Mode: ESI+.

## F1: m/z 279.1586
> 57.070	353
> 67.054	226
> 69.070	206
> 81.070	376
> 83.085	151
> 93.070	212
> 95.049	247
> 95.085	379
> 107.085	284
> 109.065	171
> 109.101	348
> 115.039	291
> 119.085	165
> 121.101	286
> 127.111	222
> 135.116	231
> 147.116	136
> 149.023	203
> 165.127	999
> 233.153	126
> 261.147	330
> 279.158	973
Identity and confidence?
Ion formula C16H23O4+; adduct and structure open. Elutes at 563 s.
Assigned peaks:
  279.158 C16H23O4+ precursor
  261.147 C16H21O3+
  233.153 C15H21O2+
  165.127 C11H17O+
  149.023 C8H5O3+
  147.116 C11H15+
  135.116 C10H15+
  127.111 C8H15O+
  121.101 C9H13+
  119.085 C9H11+
  115.039 C5H7O3+
  109.101 C8H13+
  109.065 C7H9O+
  107.085 C8H11+
  95.085 C7H11+
  95.049 C6H7O+
  93.070 C7H9+
  83.085 C6H11+
  81.070 C6H9+
  69.070 C5H9+
  67.054 C5H7+
  57.070 C4H9+

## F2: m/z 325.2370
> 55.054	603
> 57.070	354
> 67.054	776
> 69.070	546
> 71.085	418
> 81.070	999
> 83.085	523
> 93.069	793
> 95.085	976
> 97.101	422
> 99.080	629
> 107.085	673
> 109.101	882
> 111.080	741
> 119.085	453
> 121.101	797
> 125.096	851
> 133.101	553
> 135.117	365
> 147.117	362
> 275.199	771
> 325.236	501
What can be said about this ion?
Ion formula C19H33O4+; adduct and structure open. Elutes at 565 s.
Assigned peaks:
  325.236 C19H33O4+ precursor
  275.199 C18H27O2+
  147.117 C11H15+
  135.117 C10H15+
  133.101 C10H13+
  125.096 C8H13O+
  121.101 C9H13+
  119.085 C9H11+
  111.080 C7H11O+
  109.101 C8H13+
  107.085 C8H11+
  99.080 C6H11O+
  97.101 C7H13+
  95.085 C7H11+
  93.069 C7H9+
  83.085 C6H11+
  81.070 C6H9+
  71.085 C5H11+
  69.070 C5H9+
  67.054 C5H7+
  57.070 C4H9+
  55.054 C4H7+

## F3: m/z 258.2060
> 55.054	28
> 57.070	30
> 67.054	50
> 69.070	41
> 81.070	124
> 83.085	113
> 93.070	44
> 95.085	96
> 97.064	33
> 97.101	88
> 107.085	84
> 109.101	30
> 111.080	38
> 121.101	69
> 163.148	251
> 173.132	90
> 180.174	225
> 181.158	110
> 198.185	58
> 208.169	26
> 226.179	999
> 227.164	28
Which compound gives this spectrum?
C14H28NO3+; most likely C14H27NO3 as [M+H]+. No structure assigned. Likely class: Fatty Acyls. Elutes at 566 s.
Assigned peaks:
  226.179 C13H24NO2+
  198.185 C12H24NO+
  181.158 C12H21O+
  180.174 C12H22N+
  173.132 C13H17+
  163.148 C12H19+
  121.101 C9H13+
  107.085 C8H11+
  97.101 C7H13+
  95.085 C7H11+
  93.070 C7H9+
  83.085 C6H11+
  81.070 C6H9+
  69.070 C5H9+
  67.054 C5H7+
Structure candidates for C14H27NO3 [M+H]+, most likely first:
  COC(=O)CCCCCCCCCCCC(N)=O (in silico): 0.09
  14-amino-14-oxotetradecanoic acid, NC(=O)CCCCCCCCCCCCC(=O)O (in silico): 0.03
  none of these: 0.88

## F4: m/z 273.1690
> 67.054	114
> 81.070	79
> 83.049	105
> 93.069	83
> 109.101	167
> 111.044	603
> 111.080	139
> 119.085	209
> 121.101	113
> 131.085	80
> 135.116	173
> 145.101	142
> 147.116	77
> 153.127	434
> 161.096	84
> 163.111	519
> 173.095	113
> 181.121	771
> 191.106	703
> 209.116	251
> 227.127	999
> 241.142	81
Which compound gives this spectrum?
C14H25O5+; most likely C14H24O5 as [M+H]+. No structure assigned. Elutes at 569 s.
Assigned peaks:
  241.142 C13H21O4+
  227.127 C12H19O4+
  209.116 C12H17O3+
  191.106 C12H15O2+
  181.121 C11H17O2+
  173.095 C12H13O+
  163.111 C11H15O+
  161.096 C11H13O+
  153.127 C10H17O+
  147.116 C11H15+
  145.101 C11H13+
  135.116 C10H15+
  131.085 C10H11+
  121.101 C9H13+
  119.085 C9H11+
  111.080 C7H11O+
  111.044 C6H7O2+
  109.101 C8H13+
  93.069 C7H9+
  83.049 C5H7O+
  81.070 C6H9+
  67.054 C5H7+

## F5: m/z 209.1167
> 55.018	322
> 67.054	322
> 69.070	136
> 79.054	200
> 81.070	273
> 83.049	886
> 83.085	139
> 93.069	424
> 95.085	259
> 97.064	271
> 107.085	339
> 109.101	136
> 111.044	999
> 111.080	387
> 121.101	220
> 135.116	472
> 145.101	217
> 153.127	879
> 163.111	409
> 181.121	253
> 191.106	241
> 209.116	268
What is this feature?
Ion formula C12H17O3+; adduct and structure open. Possibly formed in the source. May be an in-source fragment of F4. Elutes at 569 s.
Assigned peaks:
  209.116 C12H17O3+ precursor
  191.106 C12H15O2+
  181.121 C11H17O2+
  163.111 C11H15O+
  153.127 C10H17O+
  145.101 C11H13+
  135.116 C10H15+
  121.101 C9H13+
  111.080 C7H11O+
  111.044 C6H7O2+
  109.101 C8H13+
  107.085 C8H11+
  97.064 C6H9O+
  95.085 C7H11+
  93.069 C7H9+
  83.085 C6H11+
  83.049 C5H7O+
  81.070 C6H9+
  79.054 C6H7+
  69.070 C5H9+
  67.054 C5H7+
  55.018 C3H3O+

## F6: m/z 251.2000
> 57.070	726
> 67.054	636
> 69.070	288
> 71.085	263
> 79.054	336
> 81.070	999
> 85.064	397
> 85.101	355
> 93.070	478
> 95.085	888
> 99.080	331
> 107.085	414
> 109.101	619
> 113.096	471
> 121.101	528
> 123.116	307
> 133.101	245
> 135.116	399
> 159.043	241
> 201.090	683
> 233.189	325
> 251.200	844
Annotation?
Ion formula C16H27O2+; adduct and structure open. Elutes at 570 s.
Assigned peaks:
  251.200 C16H27O2+ precursor
  233.189 C16H25O+
  135.116 C10H15+
  133.101 C10H13+
  123.116 C9H15+
  121.101 C9H13+
  113.096 C7H13O+
  109.101 C8H13+
  107.085 C8H11+
  99.080 C6H11O+
  95.085 C7H11+
  93.070 C7H9+
  85.101 C6H13+
  85.064 C5H9O+
  81.070 C6H9+
  79.054 C6H7+
  71.085 C5H11+
  69.070 C5H9+
  67.054 C5H7+
  57.070 C4H9+

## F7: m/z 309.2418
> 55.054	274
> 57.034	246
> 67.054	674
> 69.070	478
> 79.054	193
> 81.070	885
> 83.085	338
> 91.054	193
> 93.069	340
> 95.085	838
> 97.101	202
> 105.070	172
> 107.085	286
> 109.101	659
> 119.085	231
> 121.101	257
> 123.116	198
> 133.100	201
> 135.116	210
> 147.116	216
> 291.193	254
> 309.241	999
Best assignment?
Ion formula C19H33O3+; adduct and structure open. Elutes at 572 s.
Assigned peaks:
  309.241 C19H33O3+ precursor
  147.116 C11H15+
  135.116 C10H15+
  133.100 C10H13+
  123.116 C9H15+
  121.101 C9H13+
  119.085 C9H11+
  109.101 C8H13+
  107.085 C8H11+
  105.070 C8H9+
  97.101 C7H13+
  95.085 C7H11+
  93.069 C7H9+
  91.054 C7H7+
  83.085 C6H11+
  81.070 C6H9+
  79.054 C6H7+
  69.070 C5H9+
  67.054 C5H7+
  57.034 C3H5O+
  55.054 C4H7+

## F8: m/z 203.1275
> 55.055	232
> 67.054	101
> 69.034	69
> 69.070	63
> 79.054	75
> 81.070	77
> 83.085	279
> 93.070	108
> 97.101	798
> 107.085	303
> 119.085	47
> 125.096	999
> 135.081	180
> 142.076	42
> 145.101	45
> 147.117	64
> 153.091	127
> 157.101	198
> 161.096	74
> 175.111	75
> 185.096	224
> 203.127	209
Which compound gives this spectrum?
Ion formula C10H19O4+; adduct and structure open. Possibly formed in the source. Elutes at 575 s.
Assigned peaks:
  203.127 C10H19O4+ precursor
  153.091 C9H13O2+
  135.081 C9H11O+
  125.096 C8H13O+
  119.085 C9H11+
  107.085 C8H11+
  97.101 C7H13+
  93.070 C7H9+
  83.085 C6H11+
  81.070 C6H9+
  79.054 C6H7+
  69.070 C5H9+
  69.034 C4H5O+
  67.054 C5H7+
  55.055 C4H7+

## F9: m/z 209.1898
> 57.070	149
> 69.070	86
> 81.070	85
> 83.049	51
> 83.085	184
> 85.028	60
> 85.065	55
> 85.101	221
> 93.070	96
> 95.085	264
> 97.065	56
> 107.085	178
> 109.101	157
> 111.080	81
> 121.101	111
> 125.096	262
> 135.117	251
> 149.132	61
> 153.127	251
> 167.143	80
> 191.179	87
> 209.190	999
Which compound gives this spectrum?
Ion formula C14H25O+; adduct and structure open. Elutes at 576 s.
Assigned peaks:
  209.190 C14H25O+ precursor
  191.179 C14H23+
  167.143 C11H19O+
  153.127 C10H17O+
  149.132 C11H17+
  135.117 C10H15+
  125.096 C8H13O+
  121.101 C9H13+
  111.080 C7H11O+
  109.101 C8H13+
  107.085 C8H11+
  97.065 C6H9O+
  95.085 C7H11+
  93.070 C7H9+
  85.101 C6H13+
  85.065 C5H9O+
  83.085 C6H11+
  83.049 C5H7O+
  81.070 C6H9+
  69.070 C5H9+
  57.070 C4H9+
Structure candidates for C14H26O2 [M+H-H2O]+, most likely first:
  2,4,7,9-Tetramethyl-5-decyne-4,7-diol, CC(C)CC(C)(O)C#CC(C)(O)CC(C)C: 0.30
  none of these: 0.70

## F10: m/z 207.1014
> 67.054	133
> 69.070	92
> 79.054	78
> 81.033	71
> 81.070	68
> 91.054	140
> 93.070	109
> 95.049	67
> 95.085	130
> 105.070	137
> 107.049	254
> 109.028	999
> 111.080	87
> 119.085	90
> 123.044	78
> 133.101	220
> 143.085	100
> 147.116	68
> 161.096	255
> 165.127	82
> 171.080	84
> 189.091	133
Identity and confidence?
Ion formula C12H15O3+; adduct and structure open. Elutes at 577 s.
Assigned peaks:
  189.091 C12H13O2+
  171.080 C12H11O+
  161.096 C11H13O+
  143.085 C11H11+
  133.101 C10H13+
  123.044 C7H7O2+
  119.085 C9H11+
  111.080 C7H11O+
  109.028 C6H5O2+
  107.049 C7H7O+
  105.070 C8H9+
  95.085 C7H11+
  95.049 C6H7O+
  93.070 C7H9+
  91.054 C7H7+
  81.070 C6H9+
  81.033 C5H5O+
  79.054 C6H7+
  69.070 C5H9+
  67.054 C5H7+

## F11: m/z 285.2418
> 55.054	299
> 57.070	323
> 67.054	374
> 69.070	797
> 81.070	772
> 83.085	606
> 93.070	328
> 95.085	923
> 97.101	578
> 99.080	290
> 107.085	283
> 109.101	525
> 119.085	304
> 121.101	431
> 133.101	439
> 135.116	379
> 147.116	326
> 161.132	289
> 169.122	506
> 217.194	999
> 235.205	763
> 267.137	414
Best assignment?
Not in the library, but it fragments like Methyl 12-hydroxyoctadecanoate (CCCCCCC(O)CCCCCCCCCCC(=O)OC) offset by -30.0470 = -C2H6. Formula C17H32O3, [M+H]+. The scaffold is a hypothesis. Elutes at 585 s.
Assigned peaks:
  235.205 C16H27O+
  217.194 C16H25+
  147.116 C11H15+
  135.116 C10H15+
  133.101 C10H13+
  121.101 C9H13+
  119.085 C9H11+
  109.101 C8H13+
  107.085 C8H11+
  97.101 C7H13+
  95.085 C7H11+
  93.070 C7H9+
  83.085 C6H11+
  81.070 C6H9+
  69.070 C5H9+
  67.054 C5H7+
  57.070 C4H9+
  55.054 C4H7+

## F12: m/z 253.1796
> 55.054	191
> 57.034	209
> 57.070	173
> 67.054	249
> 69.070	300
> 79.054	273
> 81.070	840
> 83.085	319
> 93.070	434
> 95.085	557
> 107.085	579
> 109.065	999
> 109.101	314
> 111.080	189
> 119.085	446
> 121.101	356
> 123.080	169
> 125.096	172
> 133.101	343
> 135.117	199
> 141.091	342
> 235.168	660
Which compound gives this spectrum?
Ion formula C15H25O3+; adduct and structure open. Elutes at 586 s.
Assigned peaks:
  235.168 C15H23O2+
  141.091 C8H13O2+
  135.117 C10H15+
  133.101 C10H13+
  125.096 C8H13O+
  123.080 C8H11O+
  121.101 C9H13+
  119.085 C9H11+
  111.080 C7H11O+
  109.101 C8H13+
  109.065 C7H9O+
  107.085 C8H11+
  95.085 C7H11+
  93.070 C7H9+
  83.085 C6H11+
  81.070 C6H9+
  79.054 C6H7+
  69.070 C5H9+
  67.054 C5H7+
  57.070 C4H9+
  57.034 C3H5O+
  55.054 C4H7+

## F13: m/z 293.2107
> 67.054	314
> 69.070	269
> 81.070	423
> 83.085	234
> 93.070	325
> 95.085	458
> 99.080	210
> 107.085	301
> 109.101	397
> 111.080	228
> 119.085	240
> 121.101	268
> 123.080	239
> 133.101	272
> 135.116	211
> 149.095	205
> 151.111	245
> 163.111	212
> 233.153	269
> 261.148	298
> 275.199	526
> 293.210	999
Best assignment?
Ion formula C18H29O3+; adduct and structure open. Likely class: Fatty Acyls. Possibly formed in the source. Elutes at 591 s.
Assigned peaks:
  293.210 C18H29O3+ precursor
  275.199 C18H27O2+
  233.153 C15H21O2+
  163.111 C11H15O+
  151.111 C10H15O+
  149.095 C10H13O+
  135.116 C10H15+
  133.101 C10H13+
  123.080 C8H11O+
  121.101 C9H13+
  119.085 C9H11+
  111.080 C7H11O+
  109.101 C8H13+
  107.085 C8H11+
  99.080 C6H11O+
  95.085 C7H11+
  93.070 C7H9+
  83.085 C6H11+
  81.070 C6H9+
  69.070 C5H9+
  67.054 C5H7+

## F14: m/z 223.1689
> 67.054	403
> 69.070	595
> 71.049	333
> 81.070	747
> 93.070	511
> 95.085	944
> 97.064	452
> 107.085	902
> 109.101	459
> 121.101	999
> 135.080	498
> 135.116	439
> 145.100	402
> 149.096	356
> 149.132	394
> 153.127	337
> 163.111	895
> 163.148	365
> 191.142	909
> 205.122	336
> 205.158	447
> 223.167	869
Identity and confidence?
Ion formula C14H23O2+; adduct and structure open. Elutes at 591 s.
Assigned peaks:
  223.167 C14H23O2+ precursor
  205.158 C14H21O+
  191.142 C13H19O+
  163.148 C12H19+
  163.111 C11H15O+
  153.127 C10H17O+
  149.132 C11H17+
  149.096 C10H13O+
  145.100 C11H13+
  135.116 C10H15+
  135.080 C9H11O+
  121.101 C9H13+
  109.101 C8H13+
  107.085 C8H11+
  97.064 C6H9O+
  95.085 C7H11+
  93.070 C7H9+
  81.070 C6H9+
  71.049 C4H7O+
  69.070 C5H9+
  67.054 C5H7+

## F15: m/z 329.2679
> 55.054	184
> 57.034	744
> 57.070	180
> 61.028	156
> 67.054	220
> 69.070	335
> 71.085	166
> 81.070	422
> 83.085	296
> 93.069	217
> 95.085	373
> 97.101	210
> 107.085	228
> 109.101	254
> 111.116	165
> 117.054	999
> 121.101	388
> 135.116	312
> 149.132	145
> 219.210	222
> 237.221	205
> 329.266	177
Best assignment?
C19H37O4+; most likely C19H36O4 as [M+H]+. No structure assigned. Elutes at 594 s.
Assigned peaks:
  329.266 C19H37O4+ precursor
  237.221 C16H29O+
  219.210 C16H27+
  149.132 C11H17+
  135.116 C10H15+
  121.101 C9H13+
  117.054 C5H9O3+
  111.116 C8H15+
  109.101 C8H13+
  107.085 C8H11+
  97.101 C7H13+
  95.085 C7H11+
  93.069 C7H9+
  83.085 C6H11+
  81.070 C6H9+
  71.085 C5H11+
  69.070 C5H9+
  67.054 C5H7+
  61.028 C2H5O2+
  57.070 C4H9+
  57.034 C3H5O+
  55.054 C4H7+

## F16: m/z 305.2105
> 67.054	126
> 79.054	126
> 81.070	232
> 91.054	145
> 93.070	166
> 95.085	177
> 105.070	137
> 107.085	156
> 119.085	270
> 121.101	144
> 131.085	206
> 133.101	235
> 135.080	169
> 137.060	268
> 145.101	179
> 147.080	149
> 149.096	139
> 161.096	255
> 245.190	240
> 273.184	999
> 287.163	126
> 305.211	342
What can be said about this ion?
Ion formula C19H29O3+; adduct and structure open. Elutes at 595 s.
Assigned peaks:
  305.211 C19H29O3+ precursor
  273.184 C18H25O2+
  245.190 C17H25O+
  161.096 C11H13O+
  149.096 C10H13O+
  147.080 C10H11O+
  145.101 C11H13+
  137.060 C8H9O2+
  135.080 C9H11O+
  133.101 C10H13+
  131.085 C10H11+
  121.101 C9H13+
  119.085 C9H11+
  107.085 C8H11+
  105.070 C8H9+
  95.085 C7H11+
  93.070 C7H9+
  91.054 C7H7+
  81.070 C6H9+
  79.054 C6H7+
  67.054 C5H7+

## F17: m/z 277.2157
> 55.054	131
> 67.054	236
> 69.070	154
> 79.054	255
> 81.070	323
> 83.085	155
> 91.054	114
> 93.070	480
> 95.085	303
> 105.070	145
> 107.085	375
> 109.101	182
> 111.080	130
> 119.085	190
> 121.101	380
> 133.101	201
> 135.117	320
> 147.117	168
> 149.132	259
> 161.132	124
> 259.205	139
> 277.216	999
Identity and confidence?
Ion formula C18H29O2+; adduct and structure open. Elutes at 595 s.
Assigned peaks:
  277.216 C18H29O2+ precursor
  259.205 C18H27O+
  161.132 C12H17+
  149.132 C11H17+
  147.117 C11H15+
  135.117 C10H15+
  133.101 C10H13+
  121.101 C9H13+
  119.085 C9H11+
  111.080 C7H11O+
  109.101 C8H13+
  107.085 C8H11+
  105.070 C8H9+
  95.085 C7H11+
  93.070 C7H9+
  91.054 C7H7+
  83.085 C6H11+
  81.070 C6H9+
  79.054 C6H7+
  69.070 C5H9+
  67.054 C5H7+
  55.054 C4H7+

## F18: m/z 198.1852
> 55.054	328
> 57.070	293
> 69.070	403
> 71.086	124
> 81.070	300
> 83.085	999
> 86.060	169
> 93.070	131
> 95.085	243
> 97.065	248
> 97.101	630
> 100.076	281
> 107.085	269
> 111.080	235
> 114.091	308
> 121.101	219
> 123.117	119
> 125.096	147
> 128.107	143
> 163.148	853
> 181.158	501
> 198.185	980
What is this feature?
Ion formula C12H24NO+; adduct and structure open. Likely class: Fatty Acyls. Elutes at 596 s.
Assigned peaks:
  198.185 C12H24NO+ precursor
  181.158 C12H21O+
  163.148 C12H19+
  128.107 C7H14NO+
  125.096 C8H13O+
  123.117 C9H15+
  121.101 C9H13+
  114.091 C6H12NO+
  111.080 C7H11O+
  107.085 C8H11+
  100.076 C5H10NO+
  97.101 C7H13+
  97.065 C6H9O+
  95.085 C7H11+
  93.070 C7H9+
  86.060 C4H8NO+
  83.085 C6H11+
  81.070 C6H9+
  71.086 C5H11+
  69.070 C5H9+
  57.070 C4H9+
  55.054 C4H7+

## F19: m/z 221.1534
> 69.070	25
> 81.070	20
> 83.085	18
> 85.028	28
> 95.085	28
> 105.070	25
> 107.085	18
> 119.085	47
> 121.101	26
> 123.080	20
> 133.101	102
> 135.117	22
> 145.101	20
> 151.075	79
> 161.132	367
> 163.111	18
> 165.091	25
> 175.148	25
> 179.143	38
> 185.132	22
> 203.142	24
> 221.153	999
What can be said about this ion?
Ion formula C14H21O2+; adduct and structure open. Elutes at 596 s.
Assigned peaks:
  221.153 C14H21O2+ precursor
  203.142 C14H19O+
  185.132 C14H17+
  179.143 C12H19O+
  175.148 C13H19+
  165.091 C10H13O2+
  163.111 C11H15O+
  161.132 C12H17+
  151.075 C9H11O2+
  145.101 C11H13+
  135.117 C10H15+
  133.101 C10H13+
  123.080 C8H11O+
  121.101 C9H13+
  119.085 C9H11+
  107.085 C8H11+
  105.070 C8H9+
  95.085 C7H11+
  85.028 C4H5O2+
  83.085 C6H11+
  81.070 C6H9+
  69.070 C5H9+

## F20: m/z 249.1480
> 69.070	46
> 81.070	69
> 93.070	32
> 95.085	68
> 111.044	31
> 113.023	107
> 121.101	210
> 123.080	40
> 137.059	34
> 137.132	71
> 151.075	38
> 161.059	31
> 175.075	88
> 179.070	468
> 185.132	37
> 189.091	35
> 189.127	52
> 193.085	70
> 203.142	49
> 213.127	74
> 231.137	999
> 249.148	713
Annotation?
C15H21O3+; most likely C15H20O3 as [M+H]+. No structure assigned. Elutes at 599 s.
Assigned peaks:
  249.148 C15H21O3+ precursor
  231.137 C15H19O2+
  213.127 C15H17O+
  203.142 C14H19O+
  193.085 C11H13O3+
  189.127 C13H17O+
  179.070 C10H11O3+
  175.075 C11H11O2+
  137.132 C10H17+
  123.080 C8H11O+
  121.101 C9H13+
  113.023 C5H5O3+
  95.085 C7H11+
  81.070 C6H9+
  69.070 C5H9+

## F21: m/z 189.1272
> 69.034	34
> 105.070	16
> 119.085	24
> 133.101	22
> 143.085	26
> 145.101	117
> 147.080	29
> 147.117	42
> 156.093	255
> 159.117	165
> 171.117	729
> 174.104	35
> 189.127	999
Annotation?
Ion formula C13H17O+; adduct and structure open. Elutes at 604 s.
Assigned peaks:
  189.127 C13H17O+ precursor
  171.117 C13H15+
  159.117 C12H15+
  156.093 C12H12+•
  147.117 C11H15+
  147.080 C10H11O+
  145.101 C11H13+
  69.034 C4H5O+

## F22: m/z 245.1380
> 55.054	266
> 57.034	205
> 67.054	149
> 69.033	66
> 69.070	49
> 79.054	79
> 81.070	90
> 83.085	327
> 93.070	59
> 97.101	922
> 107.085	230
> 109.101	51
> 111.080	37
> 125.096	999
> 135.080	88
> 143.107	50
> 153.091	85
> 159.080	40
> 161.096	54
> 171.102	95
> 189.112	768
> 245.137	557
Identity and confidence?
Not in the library, but it fragments like Diethyl 2-methyl-3-oxosuccinate (CCOC(=O)C(=O)C(C)C(=O)OCC) offset by +42.0470 = +C3H6. So [M+H]+ of C12H20O5. The link is tentative. Elutes at 607 s.
Assigned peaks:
  245.137 C12H21O5+ precursor
  189.112 C9H17O4+
  171.102 C9H15O3+
  161.096 C11H13O+
  153.091 C9H13O2+
  135.080 C9H11O+
  125.096 C8H13O+
  111.080 C7H11O+
  109.101 C8H13+
  107.085 C8H11+
  97.101 C7H13+
  93.070 C7H9+
  83.085 C6H11+
  81.070 C6H9+
  79.054 C6H7+
  69.070 C5H9+
  69.033 C4H5O+
  67.054 C5H7+
  57.034 C3H5O+
  55.054 C4H7+

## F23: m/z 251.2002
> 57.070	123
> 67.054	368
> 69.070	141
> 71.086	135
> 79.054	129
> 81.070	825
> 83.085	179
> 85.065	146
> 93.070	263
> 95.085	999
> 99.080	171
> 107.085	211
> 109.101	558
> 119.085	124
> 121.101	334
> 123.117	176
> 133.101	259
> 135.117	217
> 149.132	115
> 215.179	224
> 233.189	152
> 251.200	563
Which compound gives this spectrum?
Ion formula C16H27O2+; adduct and structure open. Likely class: Fatty Acyls. Elutes at 610 s.
Assigned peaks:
  251.200 C16H27O2+ precursor
  233.189 C16H25O+
  215.179 C16H23+
  149.132 C11H17+
  135.117 C10H15+
  133.101 C10H13+
  123.117 C9H15+
  121.101 C9H13+
  119.085 C9H11+
  109.101 C8H13+
  107.085 C8H11+
  99.080 C6H11O+
  95.085 C7H11+
  93.070 C7H9+
  85.065 C5H9O+
  83.085 C6H11+
  81.070 C6H9+
  79.054 C6H7+
  71.086 C5H11+
  69.070 C5H9+
  67.054 C5H7+
  57.070 C4H9+

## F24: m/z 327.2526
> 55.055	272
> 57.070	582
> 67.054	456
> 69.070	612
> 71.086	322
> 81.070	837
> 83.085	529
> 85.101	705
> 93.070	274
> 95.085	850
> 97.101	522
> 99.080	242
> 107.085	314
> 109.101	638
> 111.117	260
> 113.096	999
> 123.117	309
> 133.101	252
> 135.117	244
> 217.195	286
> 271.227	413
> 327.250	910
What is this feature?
Ion C19H35O4+; neutral C19H34O4, RDBE 3; structure open. Elutes at 612 s.
Assigned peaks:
  327.250 C19H35O4+ precursor
  271.227 C16H31O3+
  217.195 C16H25+
  135.117 C10H15+
  133.101 C10H13+
  123.117 C9H15+
  113.096 C7H13O+
  111.117 C8H15+
  109.101 C8H13+
  107.085 C8H11+
  99.080 C6H11O+
  97.101 C7H13+
  95.085 C7H11+
  93.070 C7H9+
  85.101 C6H13+
  83.085 C6H11+
  81.070 C6H9+
  71.086 C5H11+
  69.070 C5H9+
  67.054 C5H7+
  57.070 C4H9+
  55.055 C4H7+

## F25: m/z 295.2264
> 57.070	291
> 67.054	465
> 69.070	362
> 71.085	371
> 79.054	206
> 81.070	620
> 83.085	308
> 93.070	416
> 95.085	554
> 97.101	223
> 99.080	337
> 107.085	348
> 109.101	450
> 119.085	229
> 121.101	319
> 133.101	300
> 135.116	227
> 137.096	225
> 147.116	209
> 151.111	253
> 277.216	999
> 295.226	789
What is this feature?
Ion formula C18H31O3+; adduct and structure open. Elutes at 612 s.
Assigned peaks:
  295.226 C18H31O3+ precursor
  277.216 C18H29O2+
  151.111 C10H15O+
  147.116 C11H15+
  137.096 C9H13O+
  135.116 C10H15+
  133.101 C10H13+
  121.101 C9H13+
  119.085 C9H11+
  109.101 C8H13+
  107.085 C8H11+
  99.080 C6H11O+
  97.101 C7H13+
  95.085 C7H11+
  93.070 C7H9+
  83.085 C6H11+
  81.070 C6H9+
  79.054 C6H7+
  71.085 C5H11+
  69.070 C5H9+
  67.054 C5H7+
  57.070 C4H9+

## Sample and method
Source given for the study: environmental samples
Sample metadata: extract: PPL solid-phase extraction; material: algae extract; method: laboratory 16
Dataset: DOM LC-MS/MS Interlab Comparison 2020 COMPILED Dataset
